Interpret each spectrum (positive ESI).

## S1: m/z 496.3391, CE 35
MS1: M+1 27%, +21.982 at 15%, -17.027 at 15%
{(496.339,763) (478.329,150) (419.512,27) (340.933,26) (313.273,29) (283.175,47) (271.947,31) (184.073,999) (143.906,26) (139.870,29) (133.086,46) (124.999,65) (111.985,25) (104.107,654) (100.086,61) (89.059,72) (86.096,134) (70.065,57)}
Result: Level 3: LPC 16:0 | C24H50NO7P | [M+H]+. It comes off at 263 s.
Peaks: m/z 70.065 C4H8N+; m/z 86.096 C5H12N+; m/z 104.107 C5H14NO+; m/z 124.999 C2H6O4P+; m/z 184.073 C5H15NO4P+; m/z 478.329 C24H49NO6P+ (loss of H2O); m/z 496.339 C24H51NO7P+ (precursor)

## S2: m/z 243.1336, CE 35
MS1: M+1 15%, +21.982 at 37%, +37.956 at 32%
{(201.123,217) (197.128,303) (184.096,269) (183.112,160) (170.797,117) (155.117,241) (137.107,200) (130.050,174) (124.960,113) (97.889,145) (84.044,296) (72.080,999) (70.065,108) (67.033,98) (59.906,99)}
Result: Ion C11H19N2O4+, likely [M+H]+ of C11H18N2O4; structure open. Likely class: Carboxylic acids and derivatives. (p = 0.72). It comes off at 259 s.
Ranked candidates for C11H18N2O4 [M+H]+: CC(=O)NC(CCC(=O)N1CCCC1)C(=O)O (in silico): 15%; other: 85%
Peaks: m/z 70.065 C4H8N+; m/z 72.080 C4H10N+; m/z 84.044 C4H6NO+; m/z 130.050 C5H8NO3+; m/z 137.107 C8H13N2+; m/z 155.117 C8H15N2O+ (loss of C3H4O3); m/z 183.112 C9H15N2O2+ (loss of C2H4O2); m/z 184.096 C9H14NO3+ (loss of C2H5NO); m/z 197.128 C10H17N2O2+ (loss of CH2O2); m/z 201.123 C9H17N2O3+ (loss of C2H2O)

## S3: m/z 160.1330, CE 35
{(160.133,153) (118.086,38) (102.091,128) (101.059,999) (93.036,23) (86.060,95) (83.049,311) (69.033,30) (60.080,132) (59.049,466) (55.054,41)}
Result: The ion is C8H18NO2+. (p = 1.00). It comes off at 257 s.
Peaks: m/z 55.054 C4H7+; m/z 59.049 C3H7O+; m/z 60.080 C3H10N+; m/z 83.049 C5H7O+ (loss of C3H11NO); m/z 86.060 C4H8NO+ (loss of C4H10O); m/z 101.059 C5H9O2+ (loss of C3H9N); m/z 102.091 C5H12NO+ (loss of C3H6O); m/z 160.133 C8H18NO2+ (precursor)

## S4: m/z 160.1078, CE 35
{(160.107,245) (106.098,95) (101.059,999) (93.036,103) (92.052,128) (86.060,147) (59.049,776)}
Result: Ion C6H14N3O2+, likely [M+H]+ of C6H13N3O2; structure open. Likely class: Carboxylic acids and derivatives. (p = 0.98). It comes off at 262 s.
Ranked candidates for C6H13N3O2 [M+H]+: Guanidinobutyric acid methyl ester, COC(=O)CCCNC(=N)N: 49%; other: 51%
Peaks: m/z 59.049 C3H7O+; m/z 86.060 C4H8NO+ (loss of C2H6N2O); m/z 101.059 C5H9O2+ (loss of CH5N3); m/z 106.098 C3H12N3O+ (loss of C3H2O); m/z 160.107 C6H14N3O2+ (precursor)

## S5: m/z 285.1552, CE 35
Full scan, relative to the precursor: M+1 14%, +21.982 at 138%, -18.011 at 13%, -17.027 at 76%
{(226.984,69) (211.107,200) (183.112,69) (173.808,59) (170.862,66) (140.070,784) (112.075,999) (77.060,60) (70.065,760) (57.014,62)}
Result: Ion C12H21N4O4+, likely [M+H]+ of C12H20N4O4; structure open. (p = 0.99). It comes off at 266 s.
Ranked candidates for C12H20N4O4 [M+H]+: CC(=O)N1CCCC1C(=O)NC(C)C(=O)NCC(N)=O (in silico): 23%; other: 77%
Peaks: m/z 70.065 C4H8N+; m/z 77.060 C3H9O2+; m/z 112.075 C6H10NO+; m/z 140.070 C7H10NO2+; m/z 183.112 C9H15N2O2+; m/z 211.107 C10H15N2O3+ (loss of C2H6N2O)

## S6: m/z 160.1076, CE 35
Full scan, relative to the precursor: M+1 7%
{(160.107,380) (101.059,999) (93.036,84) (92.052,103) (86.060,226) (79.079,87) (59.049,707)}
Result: Ion C6H14N3O2+, likely [M+H]+ of C6H13N3O2; structure open. Likely class: Carboxylic acids and derivatives. (p = 0.98). It comes off at 267 s.
Ranked candidates for C6H13N3O2 [M+H]+: Guanidinobutyric acid methyl ester, COC(=O)CCCNC(=N)N: 49%; other: 51%
Peaks: m/z 59.049 C3H7O+; m/z 86.060 C4H8NO+ (loss of C2H6N2O); m/z 101.059 C5H9O2+ (loss of CH5N3); m/z 160.107 C6H14N3O2+ (precursor)

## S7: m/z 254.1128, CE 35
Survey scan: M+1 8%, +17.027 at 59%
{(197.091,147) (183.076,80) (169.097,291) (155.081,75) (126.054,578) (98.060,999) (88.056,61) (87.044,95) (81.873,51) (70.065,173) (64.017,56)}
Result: The ion is C11H16N3O4+. Likely class: Carboxylic acids and derivatives. (p = 0.99). It comes off at 267 s.
Peaks: m/z 70.065 C4H8N+; m/z 87.044 C4H7O2+; m/z 98.060 C5H8NO+; m/z 126.054 C6H8NO2+; m/z 155.081 C7H11N2O2+ (loss of C4H5NO2); m/z 169.097 C8H13N2O2+ (loss of C3H3NO2); m/z 183.076 C8H11N2O3+ (loss of C3H5NO); m/z 197.091 C9H13N2O3+ (loss of C2H3NO)

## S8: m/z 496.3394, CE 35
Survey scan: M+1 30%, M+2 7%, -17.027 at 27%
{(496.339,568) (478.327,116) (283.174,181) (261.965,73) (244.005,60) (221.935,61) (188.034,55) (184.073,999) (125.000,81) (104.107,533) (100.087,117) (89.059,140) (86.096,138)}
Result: [M+H]+ of LPC 16:0, C24H50NO7P (rule-based lipid annotation). It comes off at 266 s.
Peaks: m/z 86.096 C5H12N+; m/z 104.107 C5H14NO+; m/z 125.000 C2H6O4P+; m/z 184.073 C5H15NO4P+; m/z 478.327 C24H49NO6P+ (loss of H2O); m/z 496.339 C24H51NO7P+ (precursor)

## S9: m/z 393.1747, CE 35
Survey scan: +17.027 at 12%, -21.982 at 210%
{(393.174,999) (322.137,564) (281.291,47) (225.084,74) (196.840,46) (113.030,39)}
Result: No annotation. It comes off at 266 s.

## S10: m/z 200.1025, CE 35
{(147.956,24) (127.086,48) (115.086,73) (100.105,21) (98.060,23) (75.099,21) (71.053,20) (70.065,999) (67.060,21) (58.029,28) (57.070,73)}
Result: Ion C8H14N3O3+, likely [M+H]+ of C8H13N3O3; structure open. Likely class: Carboxylic acids and derivatives. (p = 0.96). It comes off at 263 s.
Ranked candidates for C8H13N3O3 [M+H]+: 1-(2-formamidoacetyl)pyrrolidine-2-carboxamide, NC(=O)C1CCCN1C(=O)CNC=O: 42%; other: 58%
Peaks: m/z 57.070 C4H9+; m/z 70.065 C4H8N+; m/z 115.086 C5H11N2O+ (loss of C3H3NO2); m/z 127.086 C6H11N2O+ (loss of C2H3NO2)

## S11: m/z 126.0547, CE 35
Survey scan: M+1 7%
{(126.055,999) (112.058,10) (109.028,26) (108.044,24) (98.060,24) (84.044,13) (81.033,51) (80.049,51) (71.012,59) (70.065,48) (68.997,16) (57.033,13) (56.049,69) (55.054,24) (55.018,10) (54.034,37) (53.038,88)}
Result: The ion is C6H8NO2+. (p = 1.00). It comes off at 264 s.
Peaks: m/z 53.038 C4H5+ (loss of C2H3NO2); m/z 54.034 C3H4N+ (loss of C3H4O2); m/z 55.018 C3H3O+ (loss of C3H5NO); m/z 55.054 C4H7+ (loss of C2HNO2); m/z 56.049 C3H6N+ (loss of C3H2O2); m/z 57.033 C3H5O+ (loss of C3H3NO); m/z 68.997 C3HO2+ (loss of C3H7N); m/z 70.065 C4H8N+ (loss of C2O2); m/z 71.012 C3H3O2+ (loss of C3H5N); m/z 80.049 C5H6N+ (loss of CH2O2); m/z 81.033 C5H5O+ (loss of CH3NO); m/z 84.044 C4H6NO+ (loss of C2H2O); m/z 98.060 C5H8NO+ (loss of CO); m/z 108.044 C6H6NO+ (loss of H2O); m/z 109.028 C6H5O2+ (loss of NH3); m/z 126.055 C6H8NO2+ (precursor)

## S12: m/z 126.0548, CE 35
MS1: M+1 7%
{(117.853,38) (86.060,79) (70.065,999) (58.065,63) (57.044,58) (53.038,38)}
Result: The ion is C6H8NO2+. (p = 0.99). It comes off at 257 s.
Peaks: m/z 70.065 C4H8N+ (loss of C2O2)

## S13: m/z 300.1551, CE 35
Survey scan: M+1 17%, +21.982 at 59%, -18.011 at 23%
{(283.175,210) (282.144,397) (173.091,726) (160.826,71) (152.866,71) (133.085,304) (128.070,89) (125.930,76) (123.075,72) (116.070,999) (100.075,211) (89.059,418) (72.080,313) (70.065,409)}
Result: Ion C13H22N3O5+, likely [M+H]+ of C13H21N3O5; structure open. Likely class: Carboxylic acids and derivatives. (p = 0.98). It comes off at 260 s.
Ranked candidates for C13H21N3O5 [M+H]+: CC(C)C(NC=O)C(=O)NCC(=O)N1CCCC1C(=O)O (in silico): 17%; other: 83%
Peaks: m/z 70.065 C4H8N+; m/z 72.080 C4H10N+; m/z 89.059 C4H9O2+; m/z 100.075 C5H10NO+; m/z 116.070 C5H10NO2+; m/z 128.070 C6H10NO2+; m/z 133.085 C6H13O3+; m/z 173.091 C7H13N2O3+; m/z 282.144 C13H20N3O4+ (loss of H2O)

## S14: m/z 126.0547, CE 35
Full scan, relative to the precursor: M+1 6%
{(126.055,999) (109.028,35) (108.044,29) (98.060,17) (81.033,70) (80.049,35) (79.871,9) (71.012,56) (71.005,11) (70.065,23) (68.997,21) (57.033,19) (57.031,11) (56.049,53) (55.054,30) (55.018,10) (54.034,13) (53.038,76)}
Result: The ion is C6H8NO2+. (p = 1.00). It comes off at 260 s.
Peaks: m/z 53.038 C4H5+ (loss of C2H3NO2); m/z 54.034 C3H4N+ (loss of C3H4O2); m/z 55.018 C3H3O+ (loss of C3H5NO); m/z 55.054 C4H7+ (loss of C2HNO2); m/z 56.049 C3H6N+ (loss of C3H2O2); m/z 57.033 C3H5O+ (loss of C3H3NO); m/z 68.997 C3HO2+ (loss of C3H7N); m/z 70.065 C4H8N+ (loss of C2O2); m/z 71.012 C3H3O2+ (loss of C3H5N); m/z 80.049 C5H6N+ (loss of CH2O2); m/z 81.033 C5H5O+ (loss of CH3NO); m/z 98.060 C5H8NO+ (loss of CO); m/z 108.044 C6H6NO+ (loss of H2O); m/z 109.028 C6H5O2+ (loss of NH3); m/z 126.055 C6H8NO2+ (precursor)

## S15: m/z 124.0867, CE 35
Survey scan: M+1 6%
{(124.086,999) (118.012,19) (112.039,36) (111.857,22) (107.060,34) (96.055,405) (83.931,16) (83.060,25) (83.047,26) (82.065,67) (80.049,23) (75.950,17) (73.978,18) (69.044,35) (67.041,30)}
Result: The ion is C6H10N3+. (p = 1.00). It comes off at 258 s.
Peaks: m/z 69.044 C3H5N2+ (loss of C3H5N); m/z 80.049 C5H6N+ (loss of CH4N2); m/z 82.065 C5H8N+ (loss of CH2N2); m/z 83.060 C4H7N2+ (loss of C2H3N); m/z 96.055 C4H6N3+ (loss of C2H4); m/z 107.060 C6H7N2+ (loss of NH3); m/z 124.086 C6H10N3+ (precursor)

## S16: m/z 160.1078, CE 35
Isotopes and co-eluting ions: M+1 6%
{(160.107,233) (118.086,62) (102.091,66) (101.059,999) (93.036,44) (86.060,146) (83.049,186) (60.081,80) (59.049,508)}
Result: Ion C6H14N3O2+, likely [M+H]+ of C6H13N3O2; structure open. Likely class: Carboxylic acids and derivatives. (p = 0.98). It comes off at 259 s.
Ranked candidates for C6H13N3O2 [M+H]+: Guanidinobutyric acid methyl ester, COC(=O)CCCNC(=N)N: 48%; other: 52%
Peaks: m/z 59.049 C3H7O+; m/z 60.081 C3H10N+; m/z 83.049 C5H7O+ (loss of CH7N3O); m/z 86.060 C4H8NO+ (loss of C2H6N2O); m/z 101.059 C5H9O2+ (loss of CH5N3); m/z 102.091 C5H12NO+ (loss of CH2N2O); m/z 118.086 C5H12NO2+ (loss of CH2N2); m/z 160.107 C6H14N3O2+ (precursor)

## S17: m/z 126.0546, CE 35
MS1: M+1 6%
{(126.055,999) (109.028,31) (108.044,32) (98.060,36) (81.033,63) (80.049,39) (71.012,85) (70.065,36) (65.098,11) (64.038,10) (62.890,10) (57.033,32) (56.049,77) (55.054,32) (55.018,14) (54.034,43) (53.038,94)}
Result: The ion is C6H8NO2+. (p = 1.00). It comes off at 267 s.
Peaks: m/z 53.038 C4H5+ (loss of C2H3NO2); m/z 54.034 C3H4N+ (loss of C3H4O2); m/z 55.018 C3H3O+ (loss of C3H5NO); m/z 55.054 C4H7+ (loss of C2HNO2); m/z 56.049 C3H6N+ (loss of C3H2O2); m/z 57.033 C3H5O+ (loss of C3H3NO); m/z 70.065 C4H8N+ (loss of C2O2); m/z 71.012 C3H3O2+ (loss of C3H5N); m/z 80.049 C5H6N+ (loss of CH2O2); m/z 81.033 C5H5O+ (loss of CH3NO); m/z 98.060 C5H8NO+ (loss of CO); m/z 108.044 C6H6NO+ (loss of H2O); m/z 109.028 C6H5O2+ (loss of NH3); m/z 126.055 C6H8NO2+ (precursor)

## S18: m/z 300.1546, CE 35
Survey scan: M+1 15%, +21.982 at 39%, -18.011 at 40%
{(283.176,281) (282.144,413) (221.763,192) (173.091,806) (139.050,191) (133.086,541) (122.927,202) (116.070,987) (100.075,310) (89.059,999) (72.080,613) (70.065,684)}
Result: Ion C13H22N3O5+, likely [M+H]+ of C13H21N3O5; structure open. Likely class: Carboxylic acids and derivatives. (p = 0.98). It comes off at 264 s.
Ranked candidates for C13H21N3O5 [M+H]+: CC(C)C(NC=O)C(=O)NCC(=O)N1CCCC1C(=O)O (in silico): 17%; other: 83%
Peaks: m/z 70.065 C4H8N+; m/z 72.080 C4H10N+; m/z 89.059 C4H9O2+; m/z 100.075 C5H10NO+; m/z 116.070 C5H10NO2+; m/z 133.086 C6H13O3+; m/z 139.050 C6H7N2O2+; m/z 173.091 C7H13N2O3+; m/z 282.144 C13H20N3O4+ (loss of H2O)

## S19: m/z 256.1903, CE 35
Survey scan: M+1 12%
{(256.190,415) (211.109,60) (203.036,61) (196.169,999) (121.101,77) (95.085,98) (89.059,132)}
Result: The ion is C14H26NO3+. (p = 0.99). It comes off at 266 s.
Peaks: m/z 95.085 C7H11+; m/z 121.101 C9H13+; m/z 196.169 C12H22NO+ (loss of C2H4O2); m/z 256.190 C14H26NO3+ (precursor)

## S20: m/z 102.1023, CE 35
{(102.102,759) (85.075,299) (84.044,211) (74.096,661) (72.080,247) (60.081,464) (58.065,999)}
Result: Ion C4H12N3+, likely [M+H]+ of C4H11N3; structure open. Likely class: Organonitrogen compounds. (p = 0.95). It comes off at 259 s.
Ranked candidates for C4H11N3 [M+H]+: 2-propylguanidine, CCCN=C(N)N: 8%; N-amino-N'-propylmethanimidamide, CCCN=CNN: 4%; other: 88%
Peaks: m/z 58.065 C3H8N+ (loss of CH4N2); m/z 60.081 C3H10N+ (loss of CH2N2); m/z 85.075 C4H9N2+ (loss of NH3); m/z 102.102 C4H12N3+ (precursor)

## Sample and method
Organism: Homo sapiens
Mass spectrometer: Obitrap ID-X Tribrid
This injection: decomposition stage: Skeletonised; time: 790 days post-mortem; material: tibial bone; clinical group: deceased body donor; method: HILIC, positive ESI, metabolomics
Title: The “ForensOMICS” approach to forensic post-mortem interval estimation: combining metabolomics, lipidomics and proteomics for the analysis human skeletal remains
